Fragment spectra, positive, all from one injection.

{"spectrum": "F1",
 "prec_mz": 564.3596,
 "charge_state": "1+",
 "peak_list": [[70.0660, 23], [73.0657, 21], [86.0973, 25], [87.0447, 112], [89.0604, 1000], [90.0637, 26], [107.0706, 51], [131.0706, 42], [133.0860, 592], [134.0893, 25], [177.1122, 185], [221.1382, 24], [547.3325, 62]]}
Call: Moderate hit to dodecaethylene glycol, O(CCOCCOCCOCCOCCO)CCOCCOCCOCCOCCOCCOCCO; C24H50O13 as [M+NH4]+. The formula is firmer than the structure. (Organic oxygen compounds / Organooxygen compounds). Retention 4.4 min.
Peaks: 73.0657 = C4H9O+ | 87.0447 = C4H7O2+ | 89.0604 = C4H9O2+ | 131.0706 = C6H11O3+ | 177.1122 = C8H17O4+ | 221.1382 = C10H21O5+ | 547.3325 = C24H51O13+ loss of NH3

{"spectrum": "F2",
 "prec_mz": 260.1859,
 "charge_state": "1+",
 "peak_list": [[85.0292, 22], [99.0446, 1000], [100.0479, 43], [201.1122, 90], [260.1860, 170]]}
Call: Ion formula C13H26NO4+; adduct and structure open. Estimated probability 1.00. Retention 4.3 min.
Peaks: 99.0446 = C5H7O2+ | 201.1122 = C10H17O4+ loss of C3H9N | 260.1860 = C13H26NO4+ (precursor)
Ranked candidates for C13H26NO4 [M]+: 0.06 [4-carboxy-3-(3-methylbutanoyloxy)butyl]-trimethylazanium, CC(C)CC(=O)OC(CC[N+](C)(C)C)CC(=O)O | 0.05 (4-carboxy-3-pentanoyloxybutyl)-trimethylazanium, CCCCC(=O)OC(CC[N+](C)(C)C)CC(=O)O | 0.89 something else

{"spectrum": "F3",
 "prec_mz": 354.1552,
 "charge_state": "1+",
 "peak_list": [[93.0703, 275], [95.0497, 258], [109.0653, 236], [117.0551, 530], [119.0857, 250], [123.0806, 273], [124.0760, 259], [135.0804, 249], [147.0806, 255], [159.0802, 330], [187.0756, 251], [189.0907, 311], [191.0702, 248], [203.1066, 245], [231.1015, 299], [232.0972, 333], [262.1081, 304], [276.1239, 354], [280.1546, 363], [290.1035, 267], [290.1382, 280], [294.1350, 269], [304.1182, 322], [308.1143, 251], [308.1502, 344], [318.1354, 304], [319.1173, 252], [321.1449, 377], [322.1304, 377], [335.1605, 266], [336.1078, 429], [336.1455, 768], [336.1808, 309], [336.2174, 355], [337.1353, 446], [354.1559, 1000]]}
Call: Ion formula C17H24NO7+; adduct and structure open. Estimated probability 0.99. Retention 4.5 min.
Peaks: 93.0703 = C7H9+ | 95.0497 = C6H7O+ | 109.0653 = C7H9O+ | 117.0551 = C5H9O3+ | 119.0857 = C9H11+ | 124.0760 = C7H10NO+ | 135.0804 = C9H11O+ | 147.0806 = C10H11O+ | 159.0802 = C11H11O+ | 187.0756 = C12H11O2+ | 189.0907 = C12H13O2+ | 191.0702 = C11H11O3+ | 203.1066 = C13H15O2+ | 231.1015 = C14H15O3+ | 232.0972 = C13H14NO3+ | 262.1081 = C14H16NO4+ loss of C3H8O3 | 276.1239 = C15H18NO4+ loss of C2H6O3 | 280.1546 = C15H22NO4+ loss of C2H2O3 | 290.1035 = C15H16NO5+ loss of C2H8O2 | 294.1350 = C15H20NO5+ loss of C2H4O2 | 304.1182 = C16H18NO5+ loss of CH6O2 | 308.1143 = C15H18NO6+ loss of C2H6O | 308.1502 = C16H22NO5+ loss of CH2O2 | 318.1354 = C17H20NO5+ loss of 2 H2O | 322.1304 = C16H20NO6+ loss of CH4O | 336.1455 = C17H22NO6+ loss of H2O | 354.1559 = C17H24NO7+ (precursor)

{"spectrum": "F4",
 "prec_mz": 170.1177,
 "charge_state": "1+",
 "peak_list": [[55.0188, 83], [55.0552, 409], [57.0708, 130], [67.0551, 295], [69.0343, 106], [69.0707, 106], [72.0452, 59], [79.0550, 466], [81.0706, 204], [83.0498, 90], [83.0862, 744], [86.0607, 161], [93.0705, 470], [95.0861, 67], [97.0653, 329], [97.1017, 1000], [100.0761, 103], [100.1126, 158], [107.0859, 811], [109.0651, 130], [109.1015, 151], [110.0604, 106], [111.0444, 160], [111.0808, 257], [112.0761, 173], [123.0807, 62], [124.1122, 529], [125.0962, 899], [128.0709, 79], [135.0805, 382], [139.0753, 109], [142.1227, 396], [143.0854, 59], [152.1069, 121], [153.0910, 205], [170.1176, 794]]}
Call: Ion formula C9H16NO2+; adduct and structure open. Estimated probability 1.00. Retention 4.4 min.
Peaks: 55.0188 = C3H3O+ | 55.0552 = C4H7+ | 57.0708 = C4H9+ | 67.0551 = C5H7+ | 69.0343 = C4H5O+ | 69.0707 = C5H9+ | 72.0452 = C3H6NO+ loss of C6H10O | 79.0550 = C6H7+ loss of C3H9NO2 | 81.0706 = C6H9+ loss of C3H7NO2 | 83.0498 = C5H7O+ loss of C4H9NO | 83.0862 = C6H11+ loss of C3H5NO2 | 86.0607 = C4H8NO+ loss of C5H8O | 93.0705 = C7H9+ loss of C2H7NO2 | 95.0861 = C7H11+ loss of C2H5NO2 | 97.0653 = C6H9O+ loss of C3H7NO | 97.1017 = C7H13+ loss of C2H3NO2 | 100.0761 = C5H10NO+ loss of C4H6O | 100.1126 = C6H14N+ loss of C3H2O2 | 107.0859 = C8H11+ loss of CH5NO2 | 109.0651 = C7H9O+ loss of C2H7NO | 109.1015 = C8H13+ loss of CH3NO2 | 110.0604 = C6H8NO+ loss of C3H8O | 111.0444 = C6H7O2+ loss of C3H9N | 111.0808 = C7H11O+ loss of C2H5NO | 112.0761 = C6H10NO+ loss of C3H6O | 124.1122 = C8H14N+ loss of CH2O2 | 125.0962 = C8H13O+ loss of CH3NO | 128.0709 = C6H10NO2+ loss of C3H6 | 135.0805 = C9H11O+ loss of H2O + NH3 | 139.0753 = C8H11O2+ loss of CH5N | 142.1227 = C8H16NO+ loss of CO | 152.1069 = C9H14NO+ loss of H2O | 153.0910 = C9H13O2+ loss of NH3 | 170.1176 = C9H16NO2+ (precursor)

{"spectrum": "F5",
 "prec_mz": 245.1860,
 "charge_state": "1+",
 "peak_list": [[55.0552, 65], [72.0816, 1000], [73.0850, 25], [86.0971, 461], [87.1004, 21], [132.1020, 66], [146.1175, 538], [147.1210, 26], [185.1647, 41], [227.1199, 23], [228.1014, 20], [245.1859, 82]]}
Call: C12H25N2O3+; most likely C12H24N2O3 as [M+H]+. No structure assigned. Estimated probability 1.00. Retention 4.2 min.
Peaks: 55.0552 = C4H7+ | 72.0816 = C4H10N+ | 86.0971 = C5H12N+ | 132.1020 = C6H14NO2+ | 146.1175 = C7H16NO2+ loss of C5H9NO | 185.1647 = C10H21N2O+ loss of C2H4O2 | 245.1859 = C12H25N2O3+ (precursor)

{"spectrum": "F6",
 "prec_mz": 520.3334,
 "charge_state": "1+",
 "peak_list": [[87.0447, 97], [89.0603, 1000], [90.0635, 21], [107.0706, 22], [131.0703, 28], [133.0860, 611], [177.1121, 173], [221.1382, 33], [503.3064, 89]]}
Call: [M+NH4]+ of undecaethylene glycol (C22H46O12); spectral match. OCCOCCOCCOCCOCCOCCOCCOCCOCCOCCOCCO. Retention 4.3 min.
Peaks: 87.0447 = C4H7O2+ | 89.0603 = C4H9O2+ (piece *CCOCCO) | 131.0703 = C6H11O3+ | 177.1121 = C8H17O4+ (piece *CCOCCOCCOCCO) | 221.1382 = C10H21O5+ (piece *CCOCCOCCOCCOCCO) | 503.3064 = C22H47O12+ loss of NH3

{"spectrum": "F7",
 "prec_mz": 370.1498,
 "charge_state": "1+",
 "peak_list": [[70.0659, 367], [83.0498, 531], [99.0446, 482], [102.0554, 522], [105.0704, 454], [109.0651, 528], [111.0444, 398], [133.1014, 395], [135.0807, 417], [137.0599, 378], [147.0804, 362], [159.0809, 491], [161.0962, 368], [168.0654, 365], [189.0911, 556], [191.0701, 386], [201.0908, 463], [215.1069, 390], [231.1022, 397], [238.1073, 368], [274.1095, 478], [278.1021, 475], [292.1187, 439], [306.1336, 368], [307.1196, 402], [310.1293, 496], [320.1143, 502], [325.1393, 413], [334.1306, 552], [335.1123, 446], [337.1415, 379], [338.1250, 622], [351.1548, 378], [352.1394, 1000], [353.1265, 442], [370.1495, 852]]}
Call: Ion formula C17H24NO8+; adduct and structure open. Estimated probability 1.00. Retention 4.3 min.
Peaks: 83.0498 = C5H7O+ | 99.0446 = C5H7O2+ | 105.0704 = C8H9+ | 109.0651 = C7H9O+ | 111.0444 = C6H7O2+ | 135.0807 = C9H11O+ | 137.0599 = C8H9O2+ | 147.0804 = C10H11O+ | 159.0809 = C11H11O+ | 161.0962 = C11H13O+ | 168.0654 = C8H10NO3+ | 189.0911 = C12H13O2+ | 191.0701 = C11H11O3+ | 201.0908 = C13H13O2+ | 215.1069 = C14H15O2+ | 231.1022 = C14H15O3+ | 238.1073 = C12H16NO4+ | 292.1187 = C15H18NO5+ loss of C2H6O3 | 306.1336 = C16H20NO5+ loss of CH2O2 + H2O | 307.1196 = C16H19O6+ loss of CH5NO2 | 310.1293 = C15H20NO6+ loss of C2H4O2 | 320.1143 = C16H18NO6+ loss of CH6O2 | 334.1306 = C17H20NO6+ loss of 2 H2O | 335.1123 = C17H19O7+ loss of H2O + NH3 | 338.1250 = C16H20NO7+ loss of CH4O | 352.1394 = C17H22NO7+ loss of H2O | 370.1495 = C17H24NO8+ (precursor)

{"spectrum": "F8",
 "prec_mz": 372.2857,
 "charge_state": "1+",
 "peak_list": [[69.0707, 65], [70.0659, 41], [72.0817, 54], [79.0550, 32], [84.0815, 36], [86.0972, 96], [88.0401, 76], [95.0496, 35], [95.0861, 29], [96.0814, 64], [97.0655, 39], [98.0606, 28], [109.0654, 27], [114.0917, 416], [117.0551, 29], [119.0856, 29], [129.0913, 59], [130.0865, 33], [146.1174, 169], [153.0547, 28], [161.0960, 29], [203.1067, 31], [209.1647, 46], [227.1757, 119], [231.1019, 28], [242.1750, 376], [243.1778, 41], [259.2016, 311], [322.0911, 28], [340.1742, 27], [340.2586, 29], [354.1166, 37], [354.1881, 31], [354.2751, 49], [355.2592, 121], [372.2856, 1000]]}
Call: C19H38N3O4+; most likely C19H37N3O4 as [M+H]+. No structure assigned. Estimated probability 0.98. Retention 4.2 min.
Peaks: 69.0707 = C5H9+ | 70.0659 = C4H8N+ | 72.0817 = C4H10N+ | 79.0550 = C6H7+ | 84.0815 = C5H10N+ | 86.0972 = C5H12N+ | 88.0401 = C3H6NO2+ | 95.0496 = C6H7O+ | 95.0861 = C7H11+ | 96.0814 = C6H10N+ | 97.0655 = C6H9O+ | 98.0606 = C5H8NO+ | 109.0654 = C7H9O+ | 114.0917 = C6H12NO+ | 117.0551 = C5H9O3+ | 119.0856 = C9H11+ | 129.0913 = C7H13O2+ | 130.0865 = C6H12NO2+ | 146.1174 = C7H16NO2+ | 153.0547 = C8H9O3+ | 161.0960 = C11H13O+ | 203.1067 = C13H15O2+ | 209.1647 = C12H21N2O+ | 227.1757 = C12H23N2O2+ | 242.1750 = C13H24NO3+ | 259.2016 = C13H27N2O3+ | 354.2751 = C19H36N3O3+ loss of H2O | 355.2592 = C19H35N2O4+ loss of NH3 | 372.2856 = C19H38N3O4+ (precursor)

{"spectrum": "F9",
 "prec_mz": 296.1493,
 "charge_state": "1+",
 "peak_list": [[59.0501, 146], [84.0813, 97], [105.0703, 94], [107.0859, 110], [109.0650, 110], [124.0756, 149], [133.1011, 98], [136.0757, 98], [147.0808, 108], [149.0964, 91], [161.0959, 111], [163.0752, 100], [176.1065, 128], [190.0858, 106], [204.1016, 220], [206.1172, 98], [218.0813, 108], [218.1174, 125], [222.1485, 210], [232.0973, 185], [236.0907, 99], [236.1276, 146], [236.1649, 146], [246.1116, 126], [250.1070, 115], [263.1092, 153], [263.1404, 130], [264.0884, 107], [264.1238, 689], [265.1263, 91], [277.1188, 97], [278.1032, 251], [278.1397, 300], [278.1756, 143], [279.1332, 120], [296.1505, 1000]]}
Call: C15H22NO5+; most likely C15H21NO5 as [M+H]+. No structure assigned. Estimated probability 0.96. Retention 4.2 min.
Peaks: 59.0501 = C3H7O+ | 84.0813 = C5H10N+ | 105.0703 = C8H9+ | 107.0859 = C8H11+ | 109.0650 = C7H9O+ | 124.0756 = C7H10NO+ | 136.0757 = C8H10NO+ | 147.0808 = C10H11O+ | 149.0964 = C10H13O+ | 161.0959 = C11H13O+ | 163.0752 = C10H11O2+ | 204.1016 = C12H14NO2+ loss of C3H8O3 | 206.1172 = C12H16NO2+ loss of C3H6O3 | 218.0813 = C12H12NO3+ loss of C3H10O2 | 218.1174 = C13H16NO2+ loss of C2H6O3 | 232.0973 = C13H14NO3+ loss of C2H8O2 | 264.1238 = C14H18NO4+ loss of CH4O | 278.1397 = C15H20NO4+ loss of H2O | 296.1505 = C15H22NO5+ (precursor)

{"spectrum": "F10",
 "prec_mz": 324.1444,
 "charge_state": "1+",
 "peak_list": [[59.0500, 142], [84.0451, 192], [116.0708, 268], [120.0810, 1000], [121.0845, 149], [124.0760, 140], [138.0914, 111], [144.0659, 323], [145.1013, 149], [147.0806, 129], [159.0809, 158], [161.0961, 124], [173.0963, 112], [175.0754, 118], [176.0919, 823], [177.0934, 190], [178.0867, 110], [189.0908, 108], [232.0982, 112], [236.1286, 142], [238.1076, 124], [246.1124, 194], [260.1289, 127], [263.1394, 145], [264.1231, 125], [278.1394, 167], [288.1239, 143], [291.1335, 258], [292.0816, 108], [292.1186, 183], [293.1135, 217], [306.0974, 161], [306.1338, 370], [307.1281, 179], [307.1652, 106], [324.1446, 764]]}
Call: C16H22NO6+; most likely C16H21NO6 as [M+H]+. No structure assigned. Estimated probability 0.92. Retention 4.4 min.
Peaks: 59.0500 = C3H7O+ | 84.0451 = C4H6NO+ | 116.0708 = C5H10NO2+ | 120.0810 = C8H10N+ | 124.0760 = C7H10NO+ | 138.0914 = C8H12NO+ | 144.0659 = C6H10NO3+ | 145.1013 = C11H13+ | 147.0806 = C10H11O+ | 159.0809 = C11H11O+ | 161.0961 = C11H13O+ | 173.0963 = C12H13O+ | 175.0754 = C11H11O2+ | 176.0919 = C7H14NO4+ | 178.0867 = C10H12NO2+ | 189.0908 = C12H13O2+ | 232.0982 = C13H14NO3+ loss of C3H8O3 | 236.1286 = C13H18NO3+ loss of C3H4O3 | 238.1076 = C12H16NO4+ loss of C4H6O2 | 246.1124 = C14H16NO3+ loss of C2H6O3 | 260.1289 = C15H18NO3+ loss of CH2O2 + H2O | 264.1231 = C14H18NO4+ loss of C2H4O2 | 278.1394 = C15H20NO4+ loss of CH2O2 | 288.1239 = C16H18NO4+ loss of 2 H2O | 292.1186 = C15H18NO5+ loss of CH4O | 306.1338 = C16H20NO5+ loss of H2O | 324.1446 = C16H22NO6+ (precursor)

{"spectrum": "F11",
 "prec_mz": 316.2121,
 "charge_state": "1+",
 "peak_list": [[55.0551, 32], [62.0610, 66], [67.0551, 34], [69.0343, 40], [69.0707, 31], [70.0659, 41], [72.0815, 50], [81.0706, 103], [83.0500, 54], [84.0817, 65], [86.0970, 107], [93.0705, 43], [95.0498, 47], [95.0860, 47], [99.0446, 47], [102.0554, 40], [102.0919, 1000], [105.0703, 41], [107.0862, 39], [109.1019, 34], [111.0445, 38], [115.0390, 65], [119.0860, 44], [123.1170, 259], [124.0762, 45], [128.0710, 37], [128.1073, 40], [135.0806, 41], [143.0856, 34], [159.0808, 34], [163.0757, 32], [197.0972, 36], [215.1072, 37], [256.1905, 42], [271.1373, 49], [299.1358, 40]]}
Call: C16H30NO5+; most likely C16H29NO5 as [M+H]+. No structure assigned. Class: Fatty Acyls. Estimated probability 0.91. Retention 4.3 min.
Peaks: 62.0610 = C2H8NO+ | 70.0659 = C4H8N+ | 72.0815 = C4H10N+ | 81.0706 = C6H9+ | 83.0500 = C5H7O+ | 84.0817 = C5H10N+ | 86.0970 = C5H12N+ | 93.0705 = C7H9+ | 95.0498 = C6H7O+ | 95.0860 = C7H11+ | 99.0446 = C5H7O2+ | 102.0919 = C5H12NO+ | 105.0703 = C8H9+ | 115.0390 = C5H7O3+ | 119.0860 = C9H11+ | 123.1170 = C9H15+ | 124.0762 = C7H10NO+ | 128.1073 = C7H14NO+ | 135.0806 = C9H11O+
Ranked candidates for C16H29NO5 [M+H]+: 0.10 COC(=O)CCC(=O)OCCN1C(C)(C)CC(O)CC1(C)C | 0.04 CC1(C)CC(OC(=O)CCCC(=O)O)CC(C)(C)N1CCO (in silico) | 0.04 COC(=O)CCC(=O)OC1CC(C)(C)N(CCO)C(C)(C)C1 (in silico) | 0.82 something else

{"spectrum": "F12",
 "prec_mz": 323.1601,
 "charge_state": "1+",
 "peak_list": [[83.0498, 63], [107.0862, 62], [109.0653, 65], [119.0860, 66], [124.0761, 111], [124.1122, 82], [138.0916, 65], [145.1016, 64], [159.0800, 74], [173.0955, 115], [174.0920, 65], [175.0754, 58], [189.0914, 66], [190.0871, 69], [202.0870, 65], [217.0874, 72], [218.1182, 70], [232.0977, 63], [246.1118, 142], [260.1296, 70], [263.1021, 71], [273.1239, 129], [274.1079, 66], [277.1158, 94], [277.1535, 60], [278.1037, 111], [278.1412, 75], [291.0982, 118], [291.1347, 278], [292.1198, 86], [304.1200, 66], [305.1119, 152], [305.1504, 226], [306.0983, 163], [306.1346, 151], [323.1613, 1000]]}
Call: Ion formula C16H23N2O5+; adduct and structure open. Estimated probability 1.00. Retention 4.2 min.
Peaks: 83.0498 = C5H7O+ | 107.0862 = C8H11+ | 109.0653 = C7H9O+ | 119.0860 = C9H11+ | 124.0761 = C7H10NO+ | 124.1122 = C8H14N+ | 138.0916 = C8H12NO+ | 145.1016 = C11H13+ | 159.0800 = C11H11O+ | 174.0920 = C11H12NO+ | 175.0754 = C11H11O2+ | 189.0914 = C12H13O2+ | 190.0871 = C11H12NO2+ | 202.0870 = C12H12NO2+ | 217.0874 = C13H13O3+ | 218.1182 = C13H16NO2+ | 232.0977 = C13H14NO3+ loss of C3H9NO2 | 260.1296 = C15H18NO3+ loss of CH5NO2 | 273.1239 = C15H17N2O3+ loss of CH6O2 | 274.1079 = C15H16NO4+ loss of CH7NO | 278.1037 = C14H16NO5+ loss of C2H7N | 291.1347 = C15H19N2O4+ loss of CH4O | 292.1198 = C15H18NO5+ loss of CH5N | 305.1504 = C16H21N2O4+ loss of H2O | 306.1346 = C16H20NO5+ loss of NH3 | 323.1613 = C16H23N2O5+ (precursor)

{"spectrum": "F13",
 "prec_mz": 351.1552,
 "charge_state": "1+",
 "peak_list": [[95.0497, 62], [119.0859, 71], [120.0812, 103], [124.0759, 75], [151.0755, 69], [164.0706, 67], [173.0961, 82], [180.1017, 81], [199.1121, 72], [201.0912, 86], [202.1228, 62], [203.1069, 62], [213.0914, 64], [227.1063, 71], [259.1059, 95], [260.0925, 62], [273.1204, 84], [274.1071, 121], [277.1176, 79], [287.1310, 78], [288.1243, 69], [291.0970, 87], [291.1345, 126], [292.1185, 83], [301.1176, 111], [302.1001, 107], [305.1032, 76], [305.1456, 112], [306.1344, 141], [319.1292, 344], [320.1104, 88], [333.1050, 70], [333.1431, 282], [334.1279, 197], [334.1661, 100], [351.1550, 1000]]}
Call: Ion formula C17H23N2O6+; adduct and structure open. Estimated probability 0.97. Retention 4.2 min.
Peaks: 95.0497 = C6H7O+ | 119.0859 = C9H11+ | 120.0812 = C8H10N+ | 124.0759 = C7H10NO+ | 151.0755 = C9H11O2+ | 164.0706 = C9H10NO2+ | 173.0961 = C12H13O+ | 180.1017 = C10H14NO2+ | 199.1121 = C14H15O+ | 201.0912 = C13H13O2+ | 202.1228 = C13H16NO+ | 203.1069 = C13H15O2+ | 213.0914 = C14H13O2+ | 259.1059 = C11H17NO6+• | 260.0925 = C14H14NO4+ loss of C3H9NO2 | 288.1243 = C16H18NO4+ loss of CH5NO2 | 291.1345 = C15H19N2O4+ loss of C2H4O2 | 292.1185 = C15H18NO5+ loss of C2H5NO | 305.1032 = C16H17O6+ loss of CH6N2 | 306.1344 = C16H20NO5+ loss of CH3NO | 319.1292 = C16H19N2O5+ loss of CH4O | 351.1550 = C17H23N2O6+ (precursor)

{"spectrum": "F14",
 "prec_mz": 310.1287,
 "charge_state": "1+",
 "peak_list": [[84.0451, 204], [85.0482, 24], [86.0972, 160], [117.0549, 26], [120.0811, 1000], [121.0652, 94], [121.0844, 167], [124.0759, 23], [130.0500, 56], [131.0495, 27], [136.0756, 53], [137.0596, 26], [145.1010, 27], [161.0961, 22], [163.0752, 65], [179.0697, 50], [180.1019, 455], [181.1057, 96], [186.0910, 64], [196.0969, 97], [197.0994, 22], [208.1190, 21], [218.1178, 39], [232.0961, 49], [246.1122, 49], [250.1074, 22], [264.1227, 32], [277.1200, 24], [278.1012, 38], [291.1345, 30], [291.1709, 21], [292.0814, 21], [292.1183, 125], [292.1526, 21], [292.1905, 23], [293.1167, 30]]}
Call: C15H20NO6+; most likely C15H19NO6 as [M+H]+. No structure assigned. Class: Carboxylic acids and derivatives. Estimated probability 0.99. Retention 4.3 min.
Peaks: 84.0451 = C4H6NO+ | 86.0972 = C5H12N+ | 120.0811 = C8H10N+ | 121.0652 = C8H9O+ | 130.0500 = C5H8NO3+ | 136.0756 = C8H10NO+ | 163.0752 = C10H11O2+ | 180.1019 = C10H14NO2+ | 186.0910 = C12H12NO+ | 196.0969 = C10H14NO3+ | 292.1183 = C15H18NO5+ loss of H2O

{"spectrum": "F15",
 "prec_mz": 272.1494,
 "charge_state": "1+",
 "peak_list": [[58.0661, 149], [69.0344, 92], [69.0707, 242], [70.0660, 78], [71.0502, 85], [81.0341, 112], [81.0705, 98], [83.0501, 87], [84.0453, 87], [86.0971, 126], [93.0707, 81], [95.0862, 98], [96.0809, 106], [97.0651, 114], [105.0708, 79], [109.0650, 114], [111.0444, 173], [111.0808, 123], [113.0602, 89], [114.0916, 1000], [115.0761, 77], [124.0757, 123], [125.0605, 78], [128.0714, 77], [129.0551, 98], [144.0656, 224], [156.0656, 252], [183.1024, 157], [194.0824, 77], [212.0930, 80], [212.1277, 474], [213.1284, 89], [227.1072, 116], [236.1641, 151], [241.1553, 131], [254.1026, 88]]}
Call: Ion formula C13H22NO5+; adduct and structure open. Estimated probability 0.97. Retention 4.2 min.
Peaks: 58.0661 = C3H8N+ | 69.0344 = C4H5O+ | 69.0707 = C5H9+ | 70.0660 = C4H8N+ | 71.0502 = C4H7O+ | 81.0341 = C5H5O+ | 81.0705 = C6H9+ | 83.0501 = C5H7O+ | 84.0453 = C4H6NO+ | 86.0971 = C5H12N+ | 93.0707 = C7H9+ | 95.0862 = C7H11+ | 96.0809 = C6H10N+ | 97.0651 = C6H9O+ | 105.0708 = C8H9+ | 109.0650 = C7H9O+ | 111.0444 = C6H7O2+ | 111.0808 = C7H11O+ | 113.0602 = C6H9O2+ | 114.0916 = C6H12NO+ | 115.0761 = C6H11O2+ | 124.0757 = C7H10NO+ | 125.0605 = C7H9O2+ | 128.0714 = C6H10NO2+ | 129.0551 = C6H9O3+ | 144.0656 = C6H10NO3+ | 156.0656 = C7H10NO3+ | 183.1024 = C10H15O3+ loss of C3H7NO2 | 194.0824 = C10H12NO3+ loss of C3H10O2 | 212.0930 = C10H14NO4+ loss of C3H8O

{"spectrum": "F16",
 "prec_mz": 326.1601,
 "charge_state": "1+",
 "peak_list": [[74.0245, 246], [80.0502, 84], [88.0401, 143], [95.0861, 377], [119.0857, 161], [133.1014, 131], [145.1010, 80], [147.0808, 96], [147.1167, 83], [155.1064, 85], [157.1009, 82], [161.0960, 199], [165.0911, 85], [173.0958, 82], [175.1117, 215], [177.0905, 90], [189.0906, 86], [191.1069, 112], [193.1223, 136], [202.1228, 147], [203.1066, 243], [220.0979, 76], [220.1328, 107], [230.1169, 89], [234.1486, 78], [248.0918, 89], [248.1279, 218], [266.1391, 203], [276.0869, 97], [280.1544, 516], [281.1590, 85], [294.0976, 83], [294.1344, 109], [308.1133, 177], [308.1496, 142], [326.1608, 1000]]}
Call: C16H24NO6+; most likely C16H23NO6 as [M+H]+. No structure assigned. Class: Carboxylic acids and derivatives. Estimated probability 0.94. Retention 4.4 min.
Peaks: 74.0245 = C2H4NO2+ | 80.0502 = C5H6N+ | 88.0401 = C3H6NO2+ | 95.0861 = C7H11+ | 119.0857 = C9H11+ | 145.1010 = C11H13+ | 147.0808 = C10H11O+ | 147.1167 = C11H15+ | 155.1064 = C9H15O2+ | 157.1009 = C12H13+ | 161.0960 = C11H13O+ | 165.0911 = C10H13O2+ | 173.0958 = C12H13O+ | 175.1117 = C12H15O+ | 189.0906 = C12H13O2+ | 191.1069 = C12H15O2+ | 193.1223 = C12H17O2+ | 202.1228 = C13H16NO+ | 203.1066 = C13H15O2+ | 220.0979 = C12H14NO3+ | 234.1486 = C14H20NO2+ loss of C2H4O4 | 248.0918 = C13H14NO4+ loss of C3H10O2 | 248.1279 = C14H18NO3+ loss of C2H6O3 | 266.1391 = C14H20NO4+ loss of C2H4O2 | 280.1544 = C15H22NO4+ loss of CH2O2 | 294.1344 = C15H20NO5+ loss of CH4O | 308.1496 = C16H22NO5+ loss of H2O | 326.1608 = C16H24NO6+ (precursor)
Ranked candidates for C16H23NO6 [M+H]+: 0.08 COC(=O)C(C)C=CC=C(C)C1CNC(C(=O)O)C1CC(=O)O (in silico) | 0.04 CC(=CC=CC(C)(C)C(=O)O)C1CNC(C(=O)O)C1CC(=O)O | 0.03 COC(=O)C1NCC(C(C)=CC=CC(C)C(=O)O)C1CC(=O)O (in silico) | 0.03 COC(=O)CC1C(C(C)=CC=CC(C)C(=O)O)CNC1C(=O)O (in silico) | 0.82 something else

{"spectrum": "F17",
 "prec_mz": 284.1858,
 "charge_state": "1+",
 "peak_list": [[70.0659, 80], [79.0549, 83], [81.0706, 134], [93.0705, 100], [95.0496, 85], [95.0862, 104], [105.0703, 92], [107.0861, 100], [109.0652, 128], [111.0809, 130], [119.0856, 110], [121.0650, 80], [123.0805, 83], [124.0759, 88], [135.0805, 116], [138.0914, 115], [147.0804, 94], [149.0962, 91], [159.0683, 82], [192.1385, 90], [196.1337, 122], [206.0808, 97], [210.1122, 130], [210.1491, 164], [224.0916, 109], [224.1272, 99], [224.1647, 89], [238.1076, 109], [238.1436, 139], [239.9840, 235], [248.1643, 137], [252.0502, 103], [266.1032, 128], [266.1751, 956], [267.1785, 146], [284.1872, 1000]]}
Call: Ion formula C15H26NO4+; adduct and structure open. Estimated probability 1.00. Retention 4.4 min.
Peaks: 70.0659 = C4H8N+ | 79.0549 = C6H7+ | 81.0706 = C6H9+ | 93.0705 = C7H9+ | 95.0496 = C6H7O+ | 95.0862 = C7H11+ | 105.0703 = C8H9+ | 107.0861 = C8H11+ | 109.0652 = C7H9O+ | 111.0809 = C7H11O+ | 119.0856 = C9H11+ | 121.0650 = C8H9O+ | 124.0759 = C7H10NO+ | 135.0805 = C9H11O+ | 138.0914 = C8H12NO+ | 147.0804 = C10H11O+ | 149.0962 = C10H13O+ | 192.1385 = C12H18NO+ loss of C3H8O3 | 196.1337 = C11H18NO2+ loss of C4H8O2 | 210.1122 = C11H16NO3+ loss of C4H10O | 210.1491 = C12H20NO2+ loss of C3H6O2 | 224.1647 = C13H22NO2+ loss of C2H4O2 | 238.1436 = C13H20NO3+ loss of C2H6O | 248.1643 = C15H22NO2+ loss of 2 H2O | 266.1751 = C15H24NO3+ loss of H2O | 284.1872 = C15H26NO4+ (precursor)

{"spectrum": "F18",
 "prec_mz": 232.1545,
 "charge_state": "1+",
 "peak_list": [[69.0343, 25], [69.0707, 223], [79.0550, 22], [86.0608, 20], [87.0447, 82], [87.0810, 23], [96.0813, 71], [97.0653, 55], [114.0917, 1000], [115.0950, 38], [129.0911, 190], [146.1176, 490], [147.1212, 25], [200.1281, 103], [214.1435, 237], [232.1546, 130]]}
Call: Ion formula C11H22NO4+; adduct and structure open. Class: Fatty Acyls. Estimated probability 1.00. Retention 4.4 min.
Peaks: 69.0707 = C5H9+ | 87.0447 = C4H7O2+ | 96.0813 = C6H10N+ | 97.0653 = C6H9O+ | 114.0917 = C6H12NO+ | 129.0911 = C7H13O2+ | 146.1176 = C7H16NO2+ loss of C4H6O2 | 200.1281 = C10H18NO3+ loss of CH4O | 214.1435 = C11H20NO3+ loss of H2O | 232.1546 = C11H22NO4+ (precursor)

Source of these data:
Source given for the study: environmental samples
Sample metadata: extract: PPL solid-phase extraction; material: algae extract 15% in marine DOM; method: laboratory 12
Dataset: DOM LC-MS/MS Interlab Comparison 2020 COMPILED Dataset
